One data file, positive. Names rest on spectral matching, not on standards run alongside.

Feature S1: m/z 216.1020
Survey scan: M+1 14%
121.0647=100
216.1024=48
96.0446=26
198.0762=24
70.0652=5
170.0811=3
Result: Ion formula C13H14NO2+; adduct and structure open. Estimated probability 1.00. It comes off at 4.0 min. CE 30.
Fragment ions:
  216.1024: C13H14NO2+ (precursor)
  121.0647: C8H9O+ (C5H5NO lost)
  96.0446: C5H6NO+
  70.0652: C4H8N+

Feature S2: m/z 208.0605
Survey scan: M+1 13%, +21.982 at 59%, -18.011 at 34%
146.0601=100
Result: Ion formula C10H10NO4+; adduct and structure open. Estimated probability 0.98. It comes off at 4.0 min. CE 30.
Fragment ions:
  146.0601: C9H8NO+ (CH2O3 lost)

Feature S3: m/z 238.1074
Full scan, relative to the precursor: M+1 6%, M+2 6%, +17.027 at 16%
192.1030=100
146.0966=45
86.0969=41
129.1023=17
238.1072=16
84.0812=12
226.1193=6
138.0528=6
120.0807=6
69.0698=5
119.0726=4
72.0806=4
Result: Ion C12H16NO4+, likely [M+H]+ of C12H15NO4; structure open. Likely class: Carboxylic acids and derivatives. Estimated probability 0.94. It comes off at 4.0 min. CE 30.
Fragment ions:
  238.1072: C12H16NO4+ (precursor)
  192.1030: C11H14NO2+ (CH2O2 lost)
  146.0966: C10H12N+ (C2H4O4 lost)
  120.0807: C8H10N+
  86.0969: C5H12N+
  84.0812: C5H10N+
  69.0698: C5H9+

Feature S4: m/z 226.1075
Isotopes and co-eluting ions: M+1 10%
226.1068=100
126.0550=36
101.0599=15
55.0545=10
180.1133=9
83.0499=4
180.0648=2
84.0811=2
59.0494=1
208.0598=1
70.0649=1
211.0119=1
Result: Ion C11H16NO4+, likely [M+H]+ of C11H15NO4; structure open. Estimated probability 0.92. It comes off at 4.0 min. CE 30.
Fragment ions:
  226.1068: C11H16NO4+ (precursor)
  180.0648: C9H10NO3+ (C2H6O lost)
  126.0550: C6H8NO2+
  101.0599: C5H9O2+
  84.0811: C5H10N+
  83.0499: C5H7O+
  55.0545: C4H7+
Candidates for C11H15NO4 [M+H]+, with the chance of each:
  5-(3-hydroxy-2-methyl-4-oxo-1-pyridinyl)pentanoic acid, Cc1c(O)c(=O)ccn1CCCCC(=O)O 0.17
  Cc1cc(O)cc(=O)n1CCCCC(=O)O (in silico) 0.06
  none of these 0.77

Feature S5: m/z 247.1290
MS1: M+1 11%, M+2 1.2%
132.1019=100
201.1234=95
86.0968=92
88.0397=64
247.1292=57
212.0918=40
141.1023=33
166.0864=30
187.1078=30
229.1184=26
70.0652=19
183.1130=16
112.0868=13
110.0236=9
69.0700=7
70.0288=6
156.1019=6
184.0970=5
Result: C10H18N2O5, seen as [M+H]+. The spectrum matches aspartylleucine, CC(C)CC(NC(=O)C(N)CC(=O)O)C(=O)O (MSI level 2). Regioisomers cannot be ruled out by MS2. Class: Carboxylic acids and derivatives. It comes off at 4.0 min. CE 30.
Fragment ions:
  247.1292: C10H19N2O5+ (precursor)
  229.1184: C10H17N2O4+ (H2O lost)
  212.0918: C10H14NO4+ (H2O + NH3 lost)
  201.1234: C9H17N2O3+ (CH2O2 lost)
  187.1078: C8H15N2O3+ (C2H4O2 lost)
  184.0970: C9H14NO3+ (CH5NO2 lost)
  183.1130: C9H15N2O2+ (CH2O2 + H2O lost)
  166.0864: C9H12NO2+ (CH7NO3 lost)
  156.1019: C8H14NO2+ (C2H5NO3 lost)
  141.1023: C7H13N2O+
  132.1019: C6H14NO2+
  110.0236: C5H4NO2+
  88.0397: C3H6NO2+
  86.0968: C5H12N+
  70.0652: C4H8N+
  70.0288: C3H4NO+
  69.0700: C5H9+

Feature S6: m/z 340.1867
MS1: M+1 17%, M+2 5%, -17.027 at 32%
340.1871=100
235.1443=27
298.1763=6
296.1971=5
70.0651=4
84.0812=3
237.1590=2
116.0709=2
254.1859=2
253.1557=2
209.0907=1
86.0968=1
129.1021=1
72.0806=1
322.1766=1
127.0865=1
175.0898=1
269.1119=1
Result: Ion formula C16H26N3O5+; adduct and structure open. Estimated probability 0.98. It comes off at 4.0 min. CE 30.
Fragment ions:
  340.1871: C16H26N3O5+ (precursor)
  322.1766: C16H24N3O4+ (H2O lost)
  298.1763: C14H24N3O4+ (C2H2O lost)
  296.1971: C15H26N3O3+ (CO2 lost)
  254.1859: C13H24N3O2+ (C3H2O3 lost)
  253.1557: C13H21N2O3+ (C3H5NO2 lost)
  237.1590: C13H21N2O2+
  235.1443: C13H19N2O2+
  129.1021: C6H13N2O+
  127.0865: C6H11N2O+
  116.0709: C5H10NO2+
  86.0968: C5H12N+
  84.0812: C5H10N+
  72.0806: C4H10N+
  70.0651: C4H8N+

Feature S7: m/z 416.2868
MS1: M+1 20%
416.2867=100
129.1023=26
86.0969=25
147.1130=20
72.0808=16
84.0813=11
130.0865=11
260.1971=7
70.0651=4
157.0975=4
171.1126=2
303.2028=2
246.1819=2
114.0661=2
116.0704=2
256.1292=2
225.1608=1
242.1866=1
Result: Ion C19H38N5O5+, likely [M+H]+ of C19H37N5O5; structure open. Likely class: Polypeptides. Estimated probability 0.99. It comes off at 4.0 min. CE 30.
Fragment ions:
  416.2867: C19H38N5O5+ (precursor)
  303.2028: C13H27N4O4+
  260.1971: C12H26N3O3+
  256.1292: C11H18N3O4+
  246.1819: C11H24N3O3+
  242.1866: C12H24N3O2+
  225.1608: C12H21N2O2+
  171.1126: C8H15N2O2+
  157.0975: C7H13N2O2+
  147.1130: C6H15N2O2+
  130.0865: C6H12NO2+
  129.1023: C6H13N2O+
  116.0704: C5H10NO2+
  114.0661: C4H8N3O+
  86.0969: C5H12N+
  84.0813: C5H10N+
  72.0808: C4H10N+
  70.0651: C4H8N+

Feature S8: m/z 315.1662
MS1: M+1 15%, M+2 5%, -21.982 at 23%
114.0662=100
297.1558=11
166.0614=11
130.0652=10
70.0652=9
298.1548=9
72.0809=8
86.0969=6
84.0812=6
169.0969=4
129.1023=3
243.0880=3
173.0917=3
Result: Ion C13H23N4O5+, likely [M+H]+ of C13H22N4O5; structure open. Estimated probability 0.83. It comes off at 4.0 min. CE 30.
Fragment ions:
  297.1558: C13H21N4O4+ (H2O lost)
  166.0614: C7H8N3O2+
  130.0652: C9H8N+
  114.0662: C4H8N3O+
  86.0969: C5H12N+
  84.0812: C5H10N+
  72.0809: C4H10N+
  70.0652: C4H8N+

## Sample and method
Mass spectrometer: Thermo Q Exactive Orbitrap
Run type: pooled QC
Sample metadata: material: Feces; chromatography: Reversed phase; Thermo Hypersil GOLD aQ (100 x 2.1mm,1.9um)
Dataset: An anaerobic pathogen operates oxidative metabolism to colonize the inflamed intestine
